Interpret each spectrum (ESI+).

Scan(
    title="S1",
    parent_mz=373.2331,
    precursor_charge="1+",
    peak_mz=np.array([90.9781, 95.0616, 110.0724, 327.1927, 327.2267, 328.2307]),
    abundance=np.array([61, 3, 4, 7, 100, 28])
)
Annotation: Unassigned. RT 7.5 min.

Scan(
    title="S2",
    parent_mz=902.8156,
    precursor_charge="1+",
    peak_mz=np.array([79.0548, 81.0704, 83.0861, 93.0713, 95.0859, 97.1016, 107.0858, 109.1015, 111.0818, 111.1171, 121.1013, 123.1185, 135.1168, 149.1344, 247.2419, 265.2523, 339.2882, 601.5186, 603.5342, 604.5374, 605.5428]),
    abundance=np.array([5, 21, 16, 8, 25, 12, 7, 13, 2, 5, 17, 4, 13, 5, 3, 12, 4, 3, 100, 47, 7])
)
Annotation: Lipid: TG 54:3 (C57H104O6, [M+NH4]+). RT 7.5 min.
Peaks: 79.0548: C6H7+ | 81.0704: C6H9+ | 83.0861: C6H11+ | 95.0859: C7H11+ | 97.1016: C7H13+ | 107.0858: C8H11+ | 109.1015: C8H13+ | 111.1171: C8H15+ | 135.1168: C10H15+ | 265.2523: C18H33O+ | 603.5342: C39H71O4+

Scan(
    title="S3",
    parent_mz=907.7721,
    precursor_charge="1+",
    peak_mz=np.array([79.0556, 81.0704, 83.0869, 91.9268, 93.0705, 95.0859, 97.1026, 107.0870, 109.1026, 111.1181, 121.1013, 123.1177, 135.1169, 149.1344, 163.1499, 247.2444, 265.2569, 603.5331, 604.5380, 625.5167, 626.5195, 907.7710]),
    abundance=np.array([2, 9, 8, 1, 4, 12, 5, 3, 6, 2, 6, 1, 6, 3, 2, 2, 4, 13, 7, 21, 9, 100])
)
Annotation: Level 3: C57H104O6 | [M+Na]+ | TG 54:3 or isomer. Class: triacylglycerol. RT 7.5 min.
Peaks: 81.0704: C6H9+ | 93.0705: C7H9+ | 95.0859: C7H11+ | 123.1177: C9H15+ | 135.1169: C10H15+ | 625.5167: C39H70NaO4+ | 907.7710: C57H104NaO6+ (precursor)

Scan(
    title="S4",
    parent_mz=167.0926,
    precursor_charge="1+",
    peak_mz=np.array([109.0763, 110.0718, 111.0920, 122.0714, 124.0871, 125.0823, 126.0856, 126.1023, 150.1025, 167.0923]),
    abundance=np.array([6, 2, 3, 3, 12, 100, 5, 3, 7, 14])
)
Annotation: Likely formula C7H10N4O ([M+H]+, ion C7H11N4O+). Class: Organonitrogen compounds. Estimated probability 0.95. RT 7.6 min.
Candidates for C7H10N4O [M+H]+, with the chance of each: CC(=O)Nc1nc(C)nc(C)n1 (in silico), p=0.06 | CC(=O)Nc1nnc(C)c(C)n1 (in silico), p=0.05 | N-[6-(methylamino)pyrimidin-4-yl]acetamide, CNc1cc(NC(C)=O)ncn1, p=0.04 | something else, p=0.85
Peaks: 109.0763: C6H9N2+ loss of CH2N2O | 124.0871: C6H10N3+ loss of HNCO | 125.0823: C5H9N4+ loss of C2H2O | 167.0923: C7H11N4O+ (precursor)

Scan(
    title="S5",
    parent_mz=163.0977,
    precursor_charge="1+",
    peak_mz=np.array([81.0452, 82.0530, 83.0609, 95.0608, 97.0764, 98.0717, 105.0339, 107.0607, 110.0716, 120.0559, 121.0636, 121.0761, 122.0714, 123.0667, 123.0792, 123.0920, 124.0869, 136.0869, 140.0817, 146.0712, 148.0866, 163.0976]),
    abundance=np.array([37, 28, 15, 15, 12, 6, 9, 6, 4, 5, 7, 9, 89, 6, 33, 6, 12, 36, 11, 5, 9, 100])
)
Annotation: Composition C8H11N4+; not identified further. Estimated probability 1.00. RT 7.6 min.
Peaks: 81.0452: C4H5N2+ loss of C4H6N2 | 83.0609: C4H7N2+ loss of C4H4N2 | 95.0608: C5H7N2+ loss of C3H4N2 | 97.0764: C5H9N2+ loss of C3H2N2 | 98.0717: C4H8N3+ loss of C4H3N | 107.0607: C6H7N2+ loss of C2H4N2 | 110.0716: C5H8N3+ loss of C3H3N | 120.0559: C6H6N3+ loss of C2H5N | 121.0761: C7H9N2+ loss of CH2N2 | 122.0714: C6H8N3+ loss of C2H3N | 123.0667: C5H7N4+ loss of C3H4 | 123.0792: C6H9N3+• | 123.0920: C7H11N2+ loss of CN2 | 124.0869: C6H10N3+ loss of C2HN | 136.0869: C7H10N3+ loss of HCN | 146.0712: C8H8N3+ loss of NH3 | 163.0976: C8H11N4+ (precursor)

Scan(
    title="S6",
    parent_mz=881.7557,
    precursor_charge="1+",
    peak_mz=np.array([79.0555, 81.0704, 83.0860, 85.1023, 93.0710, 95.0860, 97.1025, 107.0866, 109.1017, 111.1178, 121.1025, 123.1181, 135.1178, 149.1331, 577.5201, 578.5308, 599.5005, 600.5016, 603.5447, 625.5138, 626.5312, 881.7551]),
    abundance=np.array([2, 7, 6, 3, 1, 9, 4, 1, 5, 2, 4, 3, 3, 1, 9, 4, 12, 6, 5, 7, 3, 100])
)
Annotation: Tentative composition C55H102NaO6+. RT 7.6 min.
Peaks: 81.0704: C6H9+ | 83.0860: C6H11+ | 95.0860: C7H11+ | 109.1017: C8H13+ | 111.1178: C8H15+ | 135.1178: C10H15+ | 149.1331: C11H17+ | 577.5201: C37H69O4+ | 599.5005: C37H68NaO4+ | 881.7551: C55H102NaO6+ (precursor)

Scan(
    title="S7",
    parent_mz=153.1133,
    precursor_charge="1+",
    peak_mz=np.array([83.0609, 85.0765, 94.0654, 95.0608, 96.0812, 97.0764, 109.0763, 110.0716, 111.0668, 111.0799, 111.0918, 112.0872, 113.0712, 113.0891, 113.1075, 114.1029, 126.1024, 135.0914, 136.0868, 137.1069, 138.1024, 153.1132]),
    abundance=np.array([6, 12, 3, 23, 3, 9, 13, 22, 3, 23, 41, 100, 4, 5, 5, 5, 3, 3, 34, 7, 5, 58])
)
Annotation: Composition C7H13N4+; not identified further. Estimated probability 1.00. RT 7.6 min.
Peaks: 83.0609: C4H7N2+ loss of C3H6N2 | 85.0765: C4H9N2+ loss of C3H4N2 | 95.0608: C5H7N2+ loss of C2H6N2 | 97.0764: C5H9N2+ loss of C2H4N2 | 109.0763: C6H9N2+ loss of CH4N2 | 110.0716: C5H8N3+ loss of C2H5N | 111.0918: C6H11N2+ loss of CH2N2 | 112.0872: C5H10N3+ loss of C2H3N | 113.1075: C6H13N2+ loss of CN2 | 114.1029: C5H12N3+ loss of C2HN | 136.0868: C7H10N3+ loss of NH3 | 153.1132: C7H13N4+ (precursor)

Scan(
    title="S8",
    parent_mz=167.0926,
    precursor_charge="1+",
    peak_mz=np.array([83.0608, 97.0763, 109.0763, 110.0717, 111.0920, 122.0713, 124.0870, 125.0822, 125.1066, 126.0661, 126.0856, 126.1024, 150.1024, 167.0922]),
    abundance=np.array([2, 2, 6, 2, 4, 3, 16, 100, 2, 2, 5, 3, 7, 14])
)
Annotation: Likely formula C7H10N4O ([M+H]+, ion C7H11N4O+). Class: Organonitrogen compounds. Estimated probability 0.95. RT 7.4 min.
Candidates for C7H10N4O [M+H]+, with the chance of each: CC(=O)Nc1nc(C)nc(C)n1 (in silico), p=0.06 | CC(=O)Nc1nnc(C)c(C)n1 (in silico), p=0.05 | N-[6-(methylamino)pyrimidin-4-yl]acetamide, CNc1cc(NC(C)=O)ncn1, p=0.04 | something else, p=0.85
Peaks: 109.0763: C6H9N2+ loss of CH2N2O | 124.0870: C6H10N3+ loss of HNCO | 125.0822: C5H9N4+ loss of C2H2O | 167.0922: C7H11N4O+ (precursor)

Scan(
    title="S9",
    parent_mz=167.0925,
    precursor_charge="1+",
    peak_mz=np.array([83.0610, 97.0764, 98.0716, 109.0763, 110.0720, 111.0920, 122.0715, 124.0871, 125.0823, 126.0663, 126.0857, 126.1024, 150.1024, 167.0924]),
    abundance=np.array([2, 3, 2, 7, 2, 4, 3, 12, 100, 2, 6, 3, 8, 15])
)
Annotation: Likely formula C7H10N4O ([M+H]+, ion C7H11N4O+). Class: Organonitrogen compounds. Estimated probability 0.95. RT 7.5 min.
Candidates for C7H10N4O [M+H]+, with the chance of each: CC(=O)Nc1nc(C)nc(C)n1 (in silico), p=0.06 | CC(=O)Nc1nnc(C)c(C)n1 (in silico), p=0.05 | N-[6-(methylamino)pyrimidin-4-yl]acetamide, CNc1cc(NC(C)=O)ncn1, p=0.04 | something else, p=0.85
Peaks: 109.0763: C6H9N2+ loss of CH2N2O | 124.0871: C6H10N3+ loss of HNCO | 125.0823: C5H9N4+ loss of C2H2O | 167.0924: C7H11N4O+ (precursor)

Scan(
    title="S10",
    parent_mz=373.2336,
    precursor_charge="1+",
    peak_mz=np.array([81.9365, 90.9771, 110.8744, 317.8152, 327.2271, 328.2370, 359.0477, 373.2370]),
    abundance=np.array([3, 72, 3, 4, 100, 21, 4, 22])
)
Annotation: Not annotated. RT 7.4 min.

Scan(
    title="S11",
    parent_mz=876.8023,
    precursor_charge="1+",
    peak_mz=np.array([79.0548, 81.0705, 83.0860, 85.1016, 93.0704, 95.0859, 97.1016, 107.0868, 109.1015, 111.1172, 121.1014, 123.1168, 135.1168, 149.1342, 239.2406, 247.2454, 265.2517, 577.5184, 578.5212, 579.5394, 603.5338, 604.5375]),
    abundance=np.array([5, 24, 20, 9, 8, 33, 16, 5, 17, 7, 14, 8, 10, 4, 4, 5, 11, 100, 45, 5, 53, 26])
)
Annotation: Lipid: TG 52:2 (C55H102O6, [M+NH4]+). Sum composition; the individual chains are not resolved. RT 7.5 min.
Peaks: 79.0548: C6H7+ | 81.0705: C6H9+ | 83.0860: C6H11+ | 85.1016: C6H13+ | 93.0704: C7H9+ | 95.0859: C7H11+ | 97.1016: C7H13+ | 109.1015: C8H13+ | 111.1172: C8H15+ | 123.1168: C9H15+ | 135.1168: C10H15+ | 265.2517: C18H33O+ | 577.5184: C37H69O4+ | 603.5338: C39H71O4+

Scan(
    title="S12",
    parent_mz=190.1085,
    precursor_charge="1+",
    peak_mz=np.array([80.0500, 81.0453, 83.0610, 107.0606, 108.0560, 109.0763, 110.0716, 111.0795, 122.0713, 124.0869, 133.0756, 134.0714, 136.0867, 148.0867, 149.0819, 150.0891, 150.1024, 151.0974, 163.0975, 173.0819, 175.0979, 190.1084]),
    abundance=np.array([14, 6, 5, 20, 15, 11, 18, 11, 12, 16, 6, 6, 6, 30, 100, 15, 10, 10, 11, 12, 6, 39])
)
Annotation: Composition C9H12N5+; not identified further. Estimated probability 0.97. RT 7.6 min.
Peaks: 80.0500: C5H6N+ | 81.0453: C4H5N2+ | 83.0610: C4H7N2+ | 107.0606: C6H7N2+ loss of C3H5N3 | 108.0560: C5H6N3+ loss of C4H6N2 | 109.0763: C6H9N2+ loss of C3H3N3 | 110.0716: C5H8N3+ loss of C4H4N2 | 122.0713: C6H8N3+ loss of C3H4N2 | 124.0869: C6H10N3+ loss of C3H2N2 | 133.0756: C8H9N2+ loss of CH3N3 | 134.0714: C7H8N3+ loss of C2H4N2 | 136.0867: C7H10N3+ loss of C2H2N2 | 148.0867: C8H10N3+ loss of CH2N2 | 149.0819: C7H9N4+ loss of C2H3N | 150.0891: C7H10N4+• | 150.1024: C8H12N3+ loss of CN2 | 151.0974: C7H11N4+ loss of C2HN | 163.0975: C8H11N4+ loss of HCN | 173.0819: C9H9N4+ loss of NH3 | 190.1084: C9H12N5+ (precursor)

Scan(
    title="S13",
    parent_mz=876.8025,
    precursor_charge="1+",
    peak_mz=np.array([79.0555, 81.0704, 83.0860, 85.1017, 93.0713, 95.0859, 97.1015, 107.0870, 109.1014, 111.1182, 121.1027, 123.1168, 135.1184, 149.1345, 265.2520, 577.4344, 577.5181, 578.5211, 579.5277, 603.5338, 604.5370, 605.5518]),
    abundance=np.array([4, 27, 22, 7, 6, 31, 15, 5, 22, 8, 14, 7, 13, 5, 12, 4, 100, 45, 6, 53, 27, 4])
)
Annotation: Lipid: TG 52:2 (C55H102O6, [M+NH4]+). RT 7.6 min.
Peaks: 81.0704: C6H9+ | 83.0860: C6H11+ | 85.1017: C6H13+ | 95.0859: C7H11+ | 97.1015: C7H13+ | 109.1014: C8H13+ | 123.1168: C9H15+ | 265.2520: C18H33O+ | 577.5181: C37H69O4+ | 603.5338: C39H71O4+

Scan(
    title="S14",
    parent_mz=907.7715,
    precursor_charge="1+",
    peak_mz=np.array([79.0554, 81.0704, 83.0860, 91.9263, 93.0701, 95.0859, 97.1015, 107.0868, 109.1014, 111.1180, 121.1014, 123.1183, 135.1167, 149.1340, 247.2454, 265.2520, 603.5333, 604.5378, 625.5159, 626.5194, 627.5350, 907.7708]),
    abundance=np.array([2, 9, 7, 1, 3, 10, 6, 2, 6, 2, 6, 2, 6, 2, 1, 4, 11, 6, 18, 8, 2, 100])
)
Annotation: Tentative: TG 54:3 (C57H104O6, [M+Na]+). (triacylglycerol). RT 7.6 min.
Peaks: 81.0704: C6H9+ | 83.0860: C6H11+ | 93.0701: C7H9+ | 95.0859: C7H11+ | 97.1015: C7H13+ | 109.1014: C8H13+ | 135.1167: C10H15+ | 265.2520: C18H33O+ | 625.5159: C39H70NaO4+ | 907.7708: C57H104NaO6+ (precursor)

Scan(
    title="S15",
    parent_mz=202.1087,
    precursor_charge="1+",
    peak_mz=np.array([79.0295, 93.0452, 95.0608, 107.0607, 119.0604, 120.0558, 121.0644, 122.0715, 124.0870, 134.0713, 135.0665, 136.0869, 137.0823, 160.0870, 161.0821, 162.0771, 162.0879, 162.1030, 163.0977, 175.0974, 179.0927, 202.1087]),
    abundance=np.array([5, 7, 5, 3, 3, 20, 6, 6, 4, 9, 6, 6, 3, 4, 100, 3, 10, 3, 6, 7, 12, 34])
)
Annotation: Composition C10H12N5+; not identified further. Estimated probability 0.99. RT 7.5 min.
Peaks: 79.0295: C4H3N2+ | 93.0452: C5H5N2+ | 95.0608: C5H7N2+ | 120.0558: C6H6N3+ loss of C4H6N2 | 122.0715: C6H8N3+ loss of C4H4N2 | 134.0713: C7H8N3+ loss of C3H4N2 | 135.0665: C6H7N4+ loss of C4H5N | 136.0869: C7H10N3+ loss of C3H2N2 | 161.0821: C8H9N4+ loss of C2H3N | 163.0977: C8H11N4+ loss of C2HN | 175.0974: C9H11N4+ loss of HCN | 202.1087: C10H12N5+ (precursor)

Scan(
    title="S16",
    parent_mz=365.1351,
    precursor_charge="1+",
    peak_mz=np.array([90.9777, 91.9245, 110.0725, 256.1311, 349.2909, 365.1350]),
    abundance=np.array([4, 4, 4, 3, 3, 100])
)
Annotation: No confident match or formula. RT 7.6 min.

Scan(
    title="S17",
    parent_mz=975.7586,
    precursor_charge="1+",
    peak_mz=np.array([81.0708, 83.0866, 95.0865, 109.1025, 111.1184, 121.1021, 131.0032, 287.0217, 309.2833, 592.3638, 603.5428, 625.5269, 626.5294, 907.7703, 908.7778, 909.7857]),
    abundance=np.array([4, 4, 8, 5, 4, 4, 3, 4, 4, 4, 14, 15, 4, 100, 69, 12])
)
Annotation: Not annotated. RT 7.4 min.

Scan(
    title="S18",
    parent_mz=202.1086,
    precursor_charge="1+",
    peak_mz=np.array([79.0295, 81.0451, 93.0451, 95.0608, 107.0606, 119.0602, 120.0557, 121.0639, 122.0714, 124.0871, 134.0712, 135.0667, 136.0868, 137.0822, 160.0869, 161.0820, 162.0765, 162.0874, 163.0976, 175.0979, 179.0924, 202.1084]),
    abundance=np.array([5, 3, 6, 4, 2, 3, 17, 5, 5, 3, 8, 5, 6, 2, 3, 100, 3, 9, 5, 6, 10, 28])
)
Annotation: Composition C10H12N5+; not identified further. Estimated probability 0.99. RT 7.6 min.
Peaks: 79.0295: C4H3N2+ | 93.0451: C5H5N2+ | 120.0557: C6H6N3+ loss of C4H6N2 | 122.0714: C6H8N3+ loss of C4H4N2 | 134.0712: C7H8N3+ loss of C3H4N2 | 135.0667: C6H7N4+ loss of C4H5N | 136.0868: C7H10N3+ loss of C3H2N2 | 161.0820: C8H9N4+ loss of C2H3N | 163.0976: C8H11N4+ loss of C2HN | 175.0979: C9H11N4+ loss of HCN | 202.1084: C10H12N5+ (precursor)

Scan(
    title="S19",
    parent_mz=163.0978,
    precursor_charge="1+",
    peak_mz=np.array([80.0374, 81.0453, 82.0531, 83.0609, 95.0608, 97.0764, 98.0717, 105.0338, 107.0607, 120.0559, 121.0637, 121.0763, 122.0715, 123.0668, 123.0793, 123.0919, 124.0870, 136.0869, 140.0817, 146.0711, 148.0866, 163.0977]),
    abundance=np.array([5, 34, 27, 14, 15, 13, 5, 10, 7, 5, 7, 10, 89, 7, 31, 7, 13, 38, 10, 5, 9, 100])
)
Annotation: Composition C8H11N4+; not identified further. Estimated probability 1.00. RT 7.5 min.
Peaks: 81.0453: C4H5N2+ loss of C4H6N2 | 83.0609: C4H7N2+ loss of C4H4N2 | 95.0608: C5H7N2+ loss of C3H4N2 | 97.0764: C5H9N2+ loss of C3H2N2 | 98.0717: C4H8N3+ loss of C4H3N | 107.0607: C6H7N2+ loss of C2H4N2 | 120.0559: C6H6N3+ loss of C2H5N | 121.0763: C7H9N2+ loss of CH2N2 | 122.0715: C6H8N3+ loss of C2H3N | 123.0668: C5H7N4+ loss of C3H4 | 123.0793: C6H9N3+• | 123.0919: C7H11N2+ loss of CN2 | 124.0870: C6H10N3+ loss of C2HN | 136.0869: C7H10N3+ loss of HCN | 146.0711: C8H8N3+ loss of NH3 | 163.0977: C8H11N4+ (precursor)

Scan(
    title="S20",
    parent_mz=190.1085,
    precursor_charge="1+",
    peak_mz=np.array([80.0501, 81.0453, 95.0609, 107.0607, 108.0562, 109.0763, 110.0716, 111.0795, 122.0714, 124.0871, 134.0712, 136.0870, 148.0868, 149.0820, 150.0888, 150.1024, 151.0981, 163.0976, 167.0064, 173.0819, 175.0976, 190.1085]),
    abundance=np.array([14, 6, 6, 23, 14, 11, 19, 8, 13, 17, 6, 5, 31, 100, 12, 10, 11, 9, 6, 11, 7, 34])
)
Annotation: Composition C9H12N5+; not identified further. Estimated probability 0.97. RT 7.5 min.
Peaks: 80.0501: C5H6N+ | 81.0453: C4H5N2+ | 95.0609: C5H7N2+ loss of C4H5N3 | 107.0607: C6H7N2+ loss of C3H5N3 | 108.0562: C5H6N3+ loss of C4H6N2 | 109.0763: C6H9N2+ loss of C3H3N3 | 110.0716: C5H8N3+ loss of C4H4N2 | 122.0714: C6H8N3+ loss of C3H4N2 | 124.0871: C6H10N3+ loss of C3H2N2 | 134.0712: C7H8N3+ loss of C2H4N2 | 136.0870: C7H10N3+ loss of C2H2N2 | 148.0868: C8H10N3+ loss of CH2N2 | 149.0820: C7H9N4+ loss of C2H3N | 150.1024: C8H12N3+ loss of CN2 | 151.0981: C7H11N4+ loss of C2HN | 163.0976: C8H11N4+ loss of HCN | 173.0819: C9H9N4+ loss of NH3 | 190.1085: C9H12N5+ (precursor)

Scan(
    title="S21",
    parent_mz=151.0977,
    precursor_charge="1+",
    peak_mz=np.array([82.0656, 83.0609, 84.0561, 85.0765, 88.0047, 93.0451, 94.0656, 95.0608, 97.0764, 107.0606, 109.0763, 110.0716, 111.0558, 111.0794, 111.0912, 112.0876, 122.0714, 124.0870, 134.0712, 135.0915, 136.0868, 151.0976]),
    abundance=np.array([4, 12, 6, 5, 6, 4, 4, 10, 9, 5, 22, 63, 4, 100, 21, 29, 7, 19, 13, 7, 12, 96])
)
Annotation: Composition C7H11N4+; not identified further. Estimated probability 0.99. RT 7.6 min.
Peaks: 82.0656: C5H8N+ loss of C2H3N3 | 83.0609: C4H7N2+ loss of C3H4N2 | 84.0561: C3H6N3+ loss of C4H5N | 85.0765: C4H9N2+ loss of C3H2N2 | 93.0451: C5H5N2+ loss of C2H6N2 | 95.0608: C5H7N2+ loss of C2H4N2 | 97.0764: C5H9N2+ loss of C2H2N2 | 107.0606: C6H7N2+ loss of CH4N2 | 109.0763: C6H9N2+ loss of CH2N2 | 110.0716: C5H8N3+ loss of C2H3N | 111.0912: C6H11N2+ loss of CN2 | 112.0876: C5H10N3+ loss of C2HN | 122.0714: C6H8N3+ loss of CH3N | 124.0870: C6H10N3+ loss of HCN | 134.0712: C7H8N3+ loss of NH3 | 151.0976: C7H11N4+ (precursor)

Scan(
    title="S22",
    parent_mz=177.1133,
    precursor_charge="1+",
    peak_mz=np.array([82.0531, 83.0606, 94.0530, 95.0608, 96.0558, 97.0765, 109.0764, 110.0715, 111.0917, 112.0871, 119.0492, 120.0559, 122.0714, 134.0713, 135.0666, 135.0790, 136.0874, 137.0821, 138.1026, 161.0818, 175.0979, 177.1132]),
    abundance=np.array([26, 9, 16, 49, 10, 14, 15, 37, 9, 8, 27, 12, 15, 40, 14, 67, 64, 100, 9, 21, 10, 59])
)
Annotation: Composition C9H13N4+; not identified further. Estimated probability 0.99. RT 7.4 min.
Peaks: 83.0606: C4H7N2+ loss of C5H6N2 | 94.0530: C5H6N2+• | 95.0608: C5H7N2+ loss of C4H6N2 | 96.0558: C4H6N3+ loss of C5H7N | 97.0765: C5H9N2+ loss of C4H4N2 | 109.0764: C6H9N2+ loss of C3H4N2 | 110.0715: C5H8N3+ loss of C4H5N | 111.0917: C6H11N2+ loss of C3H2N2 | 112.0871: C5H10N3+ loss of C4H3N | 120.0559: C6H6N3+ loss of C3H7N | 122.0714: C6H8N3+ loss of C3H5N | 134.0713: C7H8N3+ loss of C2H5N | 135.0666: C6H7N4+ loss of C3H6 | 135.0790: C7H9N3+• | 136.0874: C7H10N3+ loss of C2H3N | 137.0821: C6H9N4+ loss of C3H4 | 138.1026: C7H12N3+ loss of C2HN | 161.0818: C8H9N4+ loss of CH4 | 177.1132: C9H13N4+ (precursor)

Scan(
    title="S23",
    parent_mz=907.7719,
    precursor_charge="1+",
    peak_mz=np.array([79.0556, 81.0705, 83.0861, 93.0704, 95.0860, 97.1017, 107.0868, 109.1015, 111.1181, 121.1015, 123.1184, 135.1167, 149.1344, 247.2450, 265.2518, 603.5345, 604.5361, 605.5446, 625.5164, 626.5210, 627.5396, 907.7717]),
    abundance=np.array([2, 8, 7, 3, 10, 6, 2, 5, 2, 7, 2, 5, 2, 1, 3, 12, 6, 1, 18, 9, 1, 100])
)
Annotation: [M+Na]+ of C57H104O6. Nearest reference: TG 54:3; the fit is partial. Belongs to triacylglycerol. May be an in-source fragment of S17. RT 7.4 min.
Peaks: 81.0705: C6H9+ | 83.0861: C6H11+ | 93.0704: C7H9+ | 95.0860: C7H11+ | 97.1017: C7H13+ | 109.1015: C8H13+ | 135.1167: C10H15+ | 265.2518: C18H33O+ | 625.5164: C39H70NaO4+ | 907.7717: C57H104NaO6+ (precursor)

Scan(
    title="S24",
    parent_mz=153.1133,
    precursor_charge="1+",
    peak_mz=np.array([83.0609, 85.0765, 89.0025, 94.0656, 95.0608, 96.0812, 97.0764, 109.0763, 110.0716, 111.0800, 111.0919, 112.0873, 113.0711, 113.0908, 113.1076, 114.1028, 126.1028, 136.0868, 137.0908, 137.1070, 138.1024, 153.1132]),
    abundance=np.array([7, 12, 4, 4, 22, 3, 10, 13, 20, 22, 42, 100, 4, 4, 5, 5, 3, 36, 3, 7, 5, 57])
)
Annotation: Composition C7H13N4+; not identified further. Estimated probability 1.00. RT 7.4 min.
Peaks: 83.0609: C4H7N2+ loss of C3H6N2 | 85.0765: C4H9N2+ loss of C3H4N2 | 95.0608: C5H7N2+ loss of C2H6N2 | 97.0764: C5H9N2+ loss of C2H4N2 | 109.0763: C6H9N2+ loss of CH4N2 | 110.0716: C5H8N3+ loss of C2H5N | 111.0919: C6H11N2+ loss of CH2N2 | 112.0873: C5H10N3+ loss of C2H3N | 113.1076: C6H13N2+ loss of CN2 | 114.1028: C5H12N3+ loss of C2HN | 136.0868: C7H10N3+ loss of NH3 | 153.1132: C7H13N4+ (precursor)

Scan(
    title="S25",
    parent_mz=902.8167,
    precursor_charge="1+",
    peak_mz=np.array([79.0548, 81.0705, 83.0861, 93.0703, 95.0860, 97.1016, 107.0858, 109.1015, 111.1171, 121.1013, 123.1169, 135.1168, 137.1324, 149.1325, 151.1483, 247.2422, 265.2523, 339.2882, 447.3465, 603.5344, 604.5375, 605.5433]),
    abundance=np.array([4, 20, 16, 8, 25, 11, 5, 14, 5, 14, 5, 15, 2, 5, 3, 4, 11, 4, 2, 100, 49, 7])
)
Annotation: triacylglycerol; TG 54:3; C57H104O6; [M+NH4]+. Only the total of carbons and double bonds is known. RT 7.4 min.
Peaks: 79.0548: C6H7+ | 81.0705: C6H9+ | 83.0861: C6H11+ | 93.0703: C7H9+ | 95.0860: C7H11+ | 97.1016: C7H13+ | 107.0858: C8H11+ | 109.1015: C8H13+ | 111.1171: C8H15+ | 123.1169: C9H15+ | 135.1168: C10H15+ | 149.1325: C11H17+ | 247.2422: C18H31+ | 265.2523: C18H33O+ | 339.2882: C21H39O3+ | 603.5344: C39H71O4+

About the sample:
Organism listed for the study: Bike
Mass spectrometer: Q Exactive
Study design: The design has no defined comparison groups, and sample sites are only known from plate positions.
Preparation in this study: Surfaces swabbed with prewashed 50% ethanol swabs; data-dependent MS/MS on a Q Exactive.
This injection: material: swab of bike, helmet or lock surface; setting: bike and helmet surfaces; extract: 50% ethanol swab
Study: Wide MS Course Human Habitat Group 1
